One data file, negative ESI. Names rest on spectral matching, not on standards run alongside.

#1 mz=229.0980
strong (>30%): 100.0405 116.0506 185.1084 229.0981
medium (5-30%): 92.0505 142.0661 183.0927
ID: [M-H]-, C13H14N2O2, CC1NC(C(=O)O)Cc2c1[nH]c1ccccc21, Tetrahydroharman-3-carboxylic acid [level 2] Regioisomers cannot be ruled out by MS2.
Annotated peaks: m/z 229.0981 precursor | m/z 185.1084 C12H13N2- | m/z 183.0927 C12H11N2- | m/z 142.0661 C10H8N- | m/z 116.0506 C8H6N- | m/z 100.0405 C4H6NO2- | m/z 92.0505 C6H6N-

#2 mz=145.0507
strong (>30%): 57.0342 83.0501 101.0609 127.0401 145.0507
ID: The ion is C6H9O4-. Confidence 1.00.
Annotated peaks: m/z 145.0507 precursor | m/z 127.0401 C6H7O3- | m/z 101.0609 C5H9O2- | m/z 83.0501 C5H7O- | m/z 57.0342 C3H5O-

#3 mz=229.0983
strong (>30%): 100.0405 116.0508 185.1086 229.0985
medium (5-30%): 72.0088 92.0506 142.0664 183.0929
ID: Neutral formula C13H14N2O2 ([M-H]-); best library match Tetrahydroharman-3-carboxylic acid, SMILES CC1NC(C(=O)O)Cc2c1[nH]c1ccccc21. Stereochemistry is not determined. (Alkaloids and derivatives > Harmala alkaloids).
Annotated peaks: m/z 229.0985 precursor | m/z 185.1086 C12H13N2- | m/z 183.0929 C12H11N2- | m/z 142.0664 C10H8N- | m/z 116.0508 C8H6N- | m/z 100.0405 C4H6NO2- | m/z 92.0506 C6H6N- | m/z 72.0088 C2H2NO2-

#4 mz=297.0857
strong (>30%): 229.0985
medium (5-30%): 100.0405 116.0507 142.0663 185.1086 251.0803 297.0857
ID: The ion is C14H14N2NaO4-. Another ion of the same compound would help confirm this. Confidence 0.90.
Annotated peaks: m/z 297.0857 precursor | m/z 251.0803 C13H12N2NaO2- | m/z 229.0985 C13H13N2O2- | m/z 185.1086 C12H13N2- | m/z 142.0663 C10H8N- | m/z 116.0507 C8H6N- | m/z 100.0405 C4H6NO2-

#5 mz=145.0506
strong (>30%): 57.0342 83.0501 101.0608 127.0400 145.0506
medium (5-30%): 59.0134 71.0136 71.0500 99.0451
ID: The ion is C6H9O4-. Confidence 1.00.
Annotated peaks: m/z 145.0506 precursor | m/z 127.0400 C6H7O3- | m/z 101.0608 C5H9O2- | m/z 99.0451 C5H7O2- | m/z 83.0501 C5H7O- | m/z 71.0500 C4H7O- | m/z 71.0136 C3H3O2- | m/z 59.0134 C2H3O2- | m/z 57.0342 C3H5O-
